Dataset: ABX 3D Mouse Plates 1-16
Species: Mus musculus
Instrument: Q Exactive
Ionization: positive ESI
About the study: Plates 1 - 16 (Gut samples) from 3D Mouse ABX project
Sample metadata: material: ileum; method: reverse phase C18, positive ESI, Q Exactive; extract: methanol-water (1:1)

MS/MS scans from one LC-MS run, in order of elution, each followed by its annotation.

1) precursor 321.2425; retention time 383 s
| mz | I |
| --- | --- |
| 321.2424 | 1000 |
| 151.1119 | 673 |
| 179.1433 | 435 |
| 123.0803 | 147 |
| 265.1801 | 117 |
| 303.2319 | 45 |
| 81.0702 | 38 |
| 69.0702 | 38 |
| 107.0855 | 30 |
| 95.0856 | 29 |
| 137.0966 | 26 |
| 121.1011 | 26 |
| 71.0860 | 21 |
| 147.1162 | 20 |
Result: The ion is C20H33O3+. Confidence 1.00.
Peaks:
  69.0702 C5H9+
  81.0702 C6H9+
  95.0856 C7H11+
  107.0855 C8H11+
  123.0803 C8H11O+
  151.1119 C10H15O+
  179.1433 C12H19O+
  265.1801 C16H25O3+
  303.2319 C20H31O2+
  321.2424 precursor

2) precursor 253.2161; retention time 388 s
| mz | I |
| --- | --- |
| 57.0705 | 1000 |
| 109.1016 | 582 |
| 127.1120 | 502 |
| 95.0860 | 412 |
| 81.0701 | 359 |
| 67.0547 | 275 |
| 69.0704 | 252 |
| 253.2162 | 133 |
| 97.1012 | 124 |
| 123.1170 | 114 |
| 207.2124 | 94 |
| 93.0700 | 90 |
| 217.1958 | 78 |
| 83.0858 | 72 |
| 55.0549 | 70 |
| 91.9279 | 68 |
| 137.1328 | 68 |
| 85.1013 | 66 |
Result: The ion is C16H29O2+. Confidence 1.00.
Peaks:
  55.0549 C4H7+
  57.0705 C4H9+
  67.0547 C5H7+
  69.0704 C5H9+
  81.0701 C6H9+
  83.0858 C6H11+
  85.1013 C6H13+
  93.0700 C7H9+
  95.0860 C7H11+
  97.1012 C7H13+
  109.1016 C8H13+
  123.1170 C9H15+
  127.1120 C8H15O+
  137.1328 C10H17+
  217.1958 C16H25+
  253.2162 precursor

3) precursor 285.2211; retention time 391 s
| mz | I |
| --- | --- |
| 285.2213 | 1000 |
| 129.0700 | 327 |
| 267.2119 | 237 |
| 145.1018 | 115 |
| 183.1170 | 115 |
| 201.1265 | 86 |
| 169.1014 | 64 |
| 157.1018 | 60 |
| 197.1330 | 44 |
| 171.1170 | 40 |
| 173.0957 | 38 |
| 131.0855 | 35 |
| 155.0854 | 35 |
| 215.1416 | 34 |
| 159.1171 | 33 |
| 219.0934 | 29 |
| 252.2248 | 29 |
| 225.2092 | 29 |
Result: The ion is C20H29O+. Confidence 1.00.
Peaks:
  129.0700 C10H9+
  131.0855 C10H11+
  145.1018 C11H13+
  155.0854 C12H11+
  157.1018 C12H13+
  159.1171 C12H15+
  169.1014 C13H13+
  171.1170 C13H15+
  173.0957 C12H13O+
  183.1170 C14H15+
  197.1330 C15H17+
  267.2119 C20H27+
  285.2213 precursor

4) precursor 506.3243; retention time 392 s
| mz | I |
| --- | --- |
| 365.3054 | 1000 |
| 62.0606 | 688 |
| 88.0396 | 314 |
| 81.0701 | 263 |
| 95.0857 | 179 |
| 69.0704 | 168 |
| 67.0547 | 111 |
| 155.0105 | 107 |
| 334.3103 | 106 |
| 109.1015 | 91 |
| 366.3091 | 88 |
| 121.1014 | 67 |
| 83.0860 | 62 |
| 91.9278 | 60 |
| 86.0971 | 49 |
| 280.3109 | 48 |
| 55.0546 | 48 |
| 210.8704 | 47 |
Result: Fragments are those of a lysophosphatidylethanolamine. Mass fits LPE 20:2, C25H48NO7P, as [M+H]+. The chain is known only by its carbons and double bonds.
Peaks:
  55.0546 C4H7+
  62.0606 C2H8NO+
  67.0547 C5H7+
  69.0704 C5H9+
  81.0701 C6H9+
  83.0860 C6H11+
  88.0396 C3H6NO2+
  95.0857 C7H11+
  109.1015 C8H13+
  121.1014 C9H13+
  155.0105 C3H8O5P+
  334.3103 C22H40NO+
  365.3054 C23H41O3+

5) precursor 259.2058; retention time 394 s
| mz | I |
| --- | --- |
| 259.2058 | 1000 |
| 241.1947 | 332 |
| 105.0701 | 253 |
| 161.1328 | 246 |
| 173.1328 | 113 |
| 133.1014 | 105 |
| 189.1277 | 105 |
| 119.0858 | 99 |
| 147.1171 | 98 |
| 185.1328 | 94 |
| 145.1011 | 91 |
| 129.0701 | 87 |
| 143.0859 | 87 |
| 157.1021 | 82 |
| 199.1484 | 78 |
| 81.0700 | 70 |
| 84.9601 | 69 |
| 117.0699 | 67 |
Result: The ion is C18H27O+. Confidence 1.00.
Peaks:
  81.0700 C6H9+
  105.0701 C8H9+
  117.0699 C9H9+
  119.0858 C9H11+
  129.0701 C10H9+
  133.1014 C10H13+
  143.0859 C11H11+
  145.1011 C11H13+
  147.1171 C11H15+
  157.1021 C12H13+
  161.1328 C12H17+
  173.1328 C13H17+
  185.1328 C14H17+
  189.1277 C13H17O+
  199.1484 C15H19+
  241.1947 C18H25+
  259.2058 precursor

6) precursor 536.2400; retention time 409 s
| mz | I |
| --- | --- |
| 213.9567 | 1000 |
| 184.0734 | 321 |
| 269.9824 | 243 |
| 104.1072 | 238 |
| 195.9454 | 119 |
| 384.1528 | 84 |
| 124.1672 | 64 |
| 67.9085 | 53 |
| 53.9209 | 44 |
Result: Unassigned.

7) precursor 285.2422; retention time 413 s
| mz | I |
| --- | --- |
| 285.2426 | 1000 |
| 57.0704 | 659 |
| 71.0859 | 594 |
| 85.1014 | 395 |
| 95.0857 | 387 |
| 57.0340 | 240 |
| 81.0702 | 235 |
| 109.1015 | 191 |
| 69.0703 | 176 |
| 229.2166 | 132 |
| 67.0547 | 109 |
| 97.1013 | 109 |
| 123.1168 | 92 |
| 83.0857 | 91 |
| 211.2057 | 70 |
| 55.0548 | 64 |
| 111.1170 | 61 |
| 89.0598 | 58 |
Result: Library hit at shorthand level: MG 14:0 | C17H34O4 | [M+H-H2O]+. Branching and the place of the chain on the backbone are not determined.
Peaks:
  55.0548 C4H7+
  57.0340 C3H5O+
  57.0704 C4H9+
  67.0547 C5H7+
  69.0703 C5H9+
  71.0859 C5H11+
  81.0702 C6H9+
  83.0857 C6H11+
  85.1014 C6H13+
  95.0857 C7H11+
  97.1013 C7H13+
  109.1015 C8H13+
  111.1170 C8H15+
  123.1168 C9H15+
  211.2057 C14H27O+
  229.2166 C14H29O2+
  285.2426 precursor

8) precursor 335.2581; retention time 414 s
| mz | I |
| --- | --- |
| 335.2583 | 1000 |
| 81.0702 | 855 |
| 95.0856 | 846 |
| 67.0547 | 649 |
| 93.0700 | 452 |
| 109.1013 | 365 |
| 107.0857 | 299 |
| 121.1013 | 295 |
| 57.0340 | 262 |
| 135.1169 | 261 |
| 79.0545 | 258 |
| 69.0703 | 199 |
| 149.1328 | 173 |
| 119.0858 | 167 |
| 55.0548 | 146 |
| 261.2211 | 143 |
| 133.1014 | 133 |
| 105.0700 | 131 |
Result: The ion is C21H35O3+. Confidence 1.00.
Peaks:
  55.0548 C4H7+
  57.0340 C3H5O+
  67.0547 C5H7+
  69.0703 C5H9+
  79.0545 C6H7+
  81.0702 C6H9+
  93.0700 C7H9+
  95.0856 C7H11+
  105.0700 C8H9+
  107.0857 C8H11+
  109.1013 C8H13+
  119.0858 C9H11+
  121.1013 C9H13+
  133.1014 C10H13+
  135.1169 C10H15+
  149.1328 C11H17+
  261.2211 C18H29O+
  335.2583 precursor

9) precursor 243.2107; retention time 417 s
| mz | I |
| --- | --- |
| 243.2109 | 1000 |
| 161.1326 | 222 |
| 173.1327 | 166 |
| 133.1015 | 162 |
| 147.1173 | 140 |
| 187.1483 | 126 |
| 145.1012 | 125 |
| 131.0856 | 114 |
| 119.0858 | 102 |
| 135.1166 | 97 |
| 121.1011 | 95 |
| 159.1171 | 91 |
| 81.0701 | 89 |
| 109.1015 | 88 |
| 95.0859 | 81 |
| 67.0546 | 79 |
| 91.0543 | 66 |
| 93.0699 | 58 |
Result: The ion is C18H27+. Confidence 1.00.
Peaks:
  67.0546 C5H7+
  81.0701 C6H9+
  91.0543 C7H7+
  93.0699 C7H9+
  95.0859 C7H11+
  109.1015 C8H13+
  119.0858 C9H11+
  121.1011 C9H13+
  131.0856 C10H11+
  133.1015 C10H13+
  135.1166 C10H15+
  145.1012 C11H13+
  147.1173 C11H15+
  159.1171 C12H15+
  161.1326 C12H17+
  173.1327 C13H17+
  187.1483 C14H19+
  243.2109 precursor

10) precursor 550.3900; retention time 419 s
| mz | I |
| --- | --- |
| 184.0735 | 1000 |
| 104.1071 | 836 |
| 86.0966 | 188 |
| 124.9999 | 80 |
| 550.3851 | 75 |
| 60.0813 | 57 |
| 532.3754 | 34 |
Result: The ion is C28H57NO7P+. Confidence 1.00.
Peaks:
  60.0813 C3H10N+
  86.0966 C5H12N+
  104.1071 C5H14NO+
  124.9999 C2H6O4P+
  184.0735 C5H15NO4P+
  550.3851 precursor

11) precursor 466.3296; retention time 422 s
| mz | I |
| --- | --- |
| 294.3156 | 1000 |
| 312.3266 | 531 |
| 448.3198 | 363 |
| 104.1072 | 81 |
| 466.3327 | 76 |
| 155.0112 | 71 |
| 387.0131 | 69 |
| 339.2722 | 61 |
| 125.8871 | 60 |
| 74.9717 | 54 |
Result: Ion C23H49NO6P+, likely [M+H]+ of C23H48NO6P; structure open. Likely class: Glycerophospholipids. Confidence 0.96.
Peaks:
  104.1072 C5H14NO+
  155.0112 C3H8O5P+
  294.3156 C20H40N+
  312.3266 C20H42NO+
  448.3198 C23H47NO5P+
  466.3327 precursor

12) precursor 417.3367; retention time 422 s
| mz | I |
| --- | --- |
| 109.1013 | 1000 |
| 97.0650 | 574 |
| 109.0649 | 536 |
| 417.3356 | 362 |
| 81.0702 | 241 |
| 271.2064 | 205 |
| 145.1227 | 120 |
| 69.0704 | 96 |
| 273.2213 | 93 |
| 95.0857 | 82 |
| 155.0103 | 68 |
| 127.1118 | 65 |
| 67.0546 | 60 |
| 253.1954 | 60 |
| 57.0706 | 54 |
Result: The ion is C27H45O3+. Confidence 1.00.
Peaks:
  57.0706 C4H9+
  67.0546 C5H7+
  69.0704 C5H9+
  81.0702 C6H9+
  95.0857 C7H11+
  97.0650 C6H9O+
  109.0649 C7H9O+
  109.1013 C8H13+
  127.1118 C8H15O+
  145.1227 C8H17O2+
  271.2064 C19H27O+
  273.2213 C19H29O+
  417.3356 precursor

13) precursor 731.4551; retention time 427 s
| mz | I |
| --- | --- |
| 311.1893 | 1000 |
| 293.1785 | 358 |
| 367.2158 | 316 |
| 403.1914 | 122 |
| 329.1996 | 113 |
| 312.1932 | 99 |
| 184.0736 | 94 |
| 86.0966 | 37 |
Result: Unassigned.

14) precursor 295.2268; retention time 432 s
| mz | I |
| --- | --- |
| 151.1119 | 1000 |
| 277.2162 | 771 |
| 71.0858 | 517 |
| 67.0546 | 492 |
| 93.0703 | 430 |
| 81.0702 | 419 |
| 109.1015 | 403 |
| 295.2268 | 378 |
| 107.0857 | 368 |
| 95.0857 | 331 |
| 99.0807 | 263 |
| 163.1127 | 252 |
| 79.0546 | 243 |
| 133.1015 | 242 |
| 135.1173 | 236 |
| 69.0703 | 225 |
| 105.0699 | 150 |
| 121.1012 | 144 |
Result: The ion is C18H31O3+. Confidence 1.00.
Peaks:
  67.0546 C5H7+
  69.0703 C5H9+
  71.0858 C5H11+
  79.0546 C6H7+
  81.0702 C6H9+
  93.0703 C7H9+
  95.0857 C7H11+
  99.0807 C6H11O+
  105.0699 C8H9+
  107.0857 C8H11+
  109.1015 C8H13+
  121.1012 C9H13+
  133.1015 C10H13+
  135.1173 C10H15+
  151.1119 C10H15O+
  163.1127 C11H15O+
  277.2162 C18H29O2+
  295.2268 precursor

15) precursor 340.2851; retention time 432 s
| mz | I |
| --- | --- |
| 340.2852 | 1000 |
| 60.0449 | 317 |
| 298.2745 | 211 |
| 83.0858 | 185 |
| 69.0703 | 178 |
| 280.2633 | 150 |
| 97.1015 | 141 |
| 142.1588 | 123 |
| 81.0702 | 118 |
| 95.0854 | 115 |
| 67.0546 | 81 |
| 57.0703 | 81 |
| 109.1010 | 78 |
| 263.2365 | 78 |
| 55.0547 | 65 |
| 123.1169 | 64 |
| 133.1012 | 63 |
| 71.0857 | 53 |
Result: Ion C20H38NO3+, likely [M+H]+ of C20H37NO3; structure open. Confidence 0.79.
Peaks:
  55.0547 C4H7+
  57.0703 C4H9+
  60.0449 C2H6NO+
  67.0546 C5H7+
  69.0703 C5H9+
  71.0857 C5H11+
  81.0702 C6H9+
  83.0858 C6H11+
  95.0854 C7H11+
  97.1015 C7H13+
  109.1010 C8H13+
  123.1169 C9H15+
  133.1012 C10H13+
  142.1588 C9H20N+
  263.2365 C18H31O+
  280.2633 C18H34NO+
  298.2745 C18H36NO2+
  340.2852 precursor

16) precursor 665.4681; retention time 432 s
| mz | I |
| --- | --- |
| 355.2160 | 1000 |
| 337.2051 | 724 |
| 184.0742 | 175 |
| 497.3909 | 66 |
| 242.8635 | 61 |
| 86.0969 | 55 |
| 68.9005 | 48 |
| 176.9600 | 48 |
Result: Unassigned.

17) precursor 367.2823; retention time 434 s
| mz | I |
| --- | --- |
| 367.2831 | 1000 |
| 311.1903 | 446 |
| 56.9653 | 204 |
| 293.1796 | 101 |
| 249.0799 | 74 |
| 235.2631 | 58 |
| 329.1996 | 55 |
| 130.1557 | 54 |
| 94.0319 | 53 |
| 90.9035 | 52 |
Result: No annotation.

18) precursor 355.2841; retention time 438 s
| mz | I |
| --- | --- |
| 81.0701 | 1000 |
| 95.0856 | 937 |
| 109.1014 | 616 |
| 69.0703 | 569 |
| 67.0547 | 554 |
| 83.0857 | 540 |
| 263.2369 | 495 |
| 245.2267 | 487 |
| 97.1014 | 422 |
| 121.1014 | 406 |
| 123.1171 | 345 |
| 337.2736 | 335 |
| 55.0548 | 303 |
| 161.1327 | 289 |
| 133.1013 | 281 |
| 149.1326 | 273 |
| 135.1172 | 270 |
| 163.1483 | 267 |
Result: Ion C21H39O4+, likely [M+H]+ of C21H38O4; structure open. Confidence 0.95.
Peaks:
  55.0548 C4H7+
  67.0547 C5H7+
  69.0703 C5H9+
  81.0701 C6H9+
  83.0857 C6H11+
  95.0856 C7H11+
  97.1014 C7H13+
  109.1014 C8H13+
  121.1014 C9H13+
  123.1171 C9H15+
  133.1013 C10H13+
  135.1172 C10H15+
  149.1326 C11H17+
  161.1327 C12H17+
  163.1483 C12H19+
  245.2267 C18H29+
  263.2369 C18H31O+
  337.2736 C21H37O3+

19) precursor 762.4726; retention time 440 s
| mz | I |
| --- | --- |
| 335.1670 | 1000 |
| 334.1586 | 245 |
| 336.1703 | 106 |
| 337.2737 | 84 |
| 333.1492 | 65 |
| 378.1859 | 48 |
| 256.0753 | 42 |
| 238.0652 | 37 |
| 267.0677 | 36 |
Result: Not annotated.

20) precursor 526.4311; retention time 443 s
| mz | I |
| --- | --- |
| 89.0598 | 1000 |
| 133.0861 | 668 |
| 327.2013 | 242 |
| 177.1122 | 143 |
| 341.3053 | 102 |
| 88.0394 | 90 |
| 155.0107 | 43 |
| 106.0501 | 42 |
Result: Ion C27H60NO8+, likely [M+NH4]+ of C27H56O8; structure open. Confidence 0.97.
Structure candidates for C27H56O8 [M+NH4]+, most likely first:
  19% CCCCCCCCCCCCCOCCOCCOCCOCCOCCOCCOCCO
  10% CCCCCCCCCCCC(C)OCCOCCOCCOCCOCCOCCOCCO (in silico)
  71% none of these
Peaks:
  327.2013 C14H31O8+

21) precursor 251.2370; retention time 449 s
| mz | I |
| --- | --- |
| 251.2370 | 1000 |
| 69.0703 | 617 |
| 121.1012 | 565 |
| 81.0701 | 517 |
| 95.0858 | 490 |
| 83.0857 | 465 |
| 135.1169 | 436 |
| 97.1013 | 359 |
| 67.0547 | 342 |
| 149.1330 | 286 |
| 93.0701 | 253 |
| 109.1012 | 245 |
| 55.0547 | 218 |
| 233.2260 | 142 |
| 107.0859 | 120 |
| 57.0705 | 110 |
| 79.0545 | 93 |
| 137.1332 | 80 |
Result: The ion is C17H31O+. Confidence 1.00.
Peaks:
  55.0547 C4H7+
  57.0705 C4H9+
  67.0547 C5H7+
  69.0703 C5H9+
  79.0545 C6H7+
  81.0701 C6H9+
  83.0857 C6H11+
  93.0701 C7H9+
  95.0858 C7H11+
  97.1013 C7H13+
  107.0859 C8H11+
  109.1012 C8H13+
  121.1012 C9H13+
  135.1169 C10H15+
  137.1332 C10H17+
  149.1330 C11H17+
  233.2260 C17H29+
  251.2370 precursor

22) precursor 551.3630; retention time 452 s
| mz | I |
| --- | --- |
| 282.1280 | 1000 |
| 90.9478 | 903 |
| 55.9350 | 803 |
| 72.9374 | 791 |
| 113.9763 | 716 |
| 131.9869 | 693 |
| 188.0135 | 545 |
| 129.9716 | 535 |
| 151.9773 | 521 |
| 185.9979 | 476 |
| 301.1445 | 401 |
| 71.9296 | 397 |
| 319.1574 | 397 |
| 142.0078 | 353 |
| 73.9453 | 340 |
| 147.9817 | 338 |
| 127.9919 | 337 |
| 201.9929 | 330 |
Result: No confident match or formula.

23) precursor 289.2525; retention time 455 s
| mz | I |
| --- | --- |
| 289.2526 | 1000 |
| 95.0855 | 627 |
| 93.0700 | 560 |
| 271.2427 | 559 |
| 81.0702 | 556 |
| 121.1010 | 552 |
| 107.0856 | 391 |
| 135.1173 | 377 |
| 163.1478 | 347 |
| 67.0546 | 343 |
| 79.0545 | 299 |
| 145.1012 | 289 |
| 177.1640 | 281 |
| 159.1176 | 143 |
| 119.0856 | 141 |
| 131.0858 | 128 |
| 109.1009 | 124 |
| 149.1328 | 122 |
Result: The ion is C20H33O+. Likely class: Fatty Acyls. Confidence 1.00.
Peaks:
  67.0546 C5H7+
  79.0545 C6H7+
  81.0702 C6H9+
  93.0700 C7H9+
  95.0855 C7H11+
  107.0856 C8H11+
  109.1009 C8H13+
  119.0856 C9H11+
  121.1010 C9H13+
  131.0858 C10H11+
  135.1173 C10H15+
  145.1012 C11H13+
  149.1328 C11H17+
  159.1176 C12H15+
  163.1478 C12H19+
  177.1640 C13H21+
  271.2427 C20H31+
  289.2526 precursor

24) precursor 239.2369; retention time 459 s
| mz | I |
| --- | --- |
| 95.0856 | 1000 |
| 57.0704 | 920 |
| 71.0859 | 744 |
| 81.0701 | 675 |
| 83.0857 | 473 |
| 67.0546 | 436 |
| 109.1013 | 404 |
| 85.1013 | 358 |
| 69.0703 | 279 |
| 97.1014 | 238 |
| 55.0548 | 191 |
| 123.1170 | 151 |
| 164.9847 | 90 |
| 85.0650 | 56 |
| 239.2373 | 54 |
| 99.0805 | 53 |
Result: The ion is C16H31O+. Confidence 1.00.
Peaks:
  55.0548 C4H7+
  57.0704 C4H9+
  67.0546 C5H7+
  69.0703 C5H9+
  71.0859 C5H11+
  81.0701 C6H9+
  83.0857 C6H11+
  85.0650 C5H9O+
  85.1013 C6H13+
  95.0856 C7H11+
  97.1014 C7H13+
  99.0805 C6H11O+
  109.1013 C8H13+
  123.1170 C9H15+
  239.2373 precursor

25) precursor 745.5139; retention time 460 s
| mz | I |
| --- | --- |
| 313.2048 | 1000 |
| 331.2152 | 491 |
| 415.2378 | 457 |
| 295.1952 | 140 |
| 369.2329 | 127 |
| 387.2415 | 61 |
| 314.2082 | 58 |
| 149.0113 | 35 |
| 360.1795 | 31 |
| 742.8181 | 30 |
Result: No confident match or formula.

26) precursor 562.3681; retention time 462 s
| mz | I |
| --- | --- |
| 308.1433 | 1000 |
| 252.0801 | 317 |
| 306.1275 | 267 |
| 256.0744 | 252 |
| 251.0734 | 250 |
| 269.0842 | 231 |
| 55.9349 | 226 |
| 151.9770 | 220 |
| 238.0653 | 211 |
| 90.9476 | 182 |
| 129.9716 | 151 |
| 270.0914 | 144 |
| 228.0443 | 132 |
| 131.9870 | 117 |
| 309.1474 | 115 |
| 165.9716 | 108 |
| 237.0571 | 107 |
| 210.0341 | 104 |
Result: Unknown.

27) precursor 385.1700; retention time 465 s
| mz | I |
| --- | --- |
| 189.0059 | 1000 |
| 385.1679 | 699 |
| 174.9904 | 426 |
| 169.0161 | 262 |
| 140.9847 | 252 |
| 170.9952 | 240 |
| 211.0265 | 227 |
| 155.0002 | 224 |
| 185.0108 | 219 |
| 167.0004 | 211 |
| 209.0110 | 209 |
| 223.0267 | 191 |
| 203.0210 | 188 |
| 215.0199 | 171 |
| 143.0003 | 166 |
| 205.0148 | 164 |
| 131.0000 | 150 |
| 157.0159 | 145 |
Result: Not annotated.

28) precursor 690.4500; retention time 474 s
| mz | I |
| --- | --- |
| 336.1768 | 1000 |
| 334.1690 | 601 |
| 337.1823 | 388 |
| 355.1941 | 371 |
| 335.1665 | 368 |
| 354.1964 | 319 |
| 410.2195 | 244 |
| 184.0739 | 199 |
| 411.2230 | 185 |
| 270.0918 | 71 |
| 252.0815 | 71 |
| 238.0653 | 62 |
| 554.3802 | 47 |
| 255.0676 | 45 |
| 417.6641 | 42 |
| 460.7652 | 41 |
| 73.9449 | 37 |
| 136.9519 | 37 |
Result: Not annotated.

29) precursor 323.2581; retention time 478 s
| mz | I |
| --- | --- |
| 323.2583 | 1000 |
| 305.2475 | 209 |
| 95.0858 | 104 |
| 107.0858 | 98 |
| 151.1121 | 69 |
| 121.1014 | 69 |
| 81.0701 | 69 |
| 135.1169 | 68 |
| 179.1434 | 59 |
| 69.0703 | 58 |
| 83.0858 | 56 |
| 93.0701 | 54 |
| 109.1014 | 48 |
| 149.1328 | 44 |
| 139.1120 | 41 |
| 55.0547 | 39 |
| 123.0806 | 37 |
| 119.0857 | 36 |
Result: Ion C20H35O3+, likely [M+H]+ of C20H34O3; structure open. Confidence 0.93.
Structure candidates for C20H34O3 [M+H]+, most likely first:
  47% CCCc1oc(CCCCCCCCCCC(=O)O)c(C)c1C
  4% CC1=C(CCC(C)CCCC(C)CC(=O)O)C(C)(C)CCC1=O
  49% none of these
Peaks:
  55.0547 C4H7+
  69.0703 C5H9+
  81.0701 C6H9+
  83.0858 C6H11+
  93.0701 C7H9+
  95.0858 C7H11+
  107.0858 C8H11+
  109.1014 C8H13+
  119.0857 C9H11+
  121.1014 C9H13+
  123.0806 C8H11O+
  135.1169 C10H15+
  139.1120 C9H15O+
  149.1328 C11H17+
  151.1121 C10H15O+
  179.1434 C12H19O+
  305.2475 C20H33O2+
  323.2583 precursor
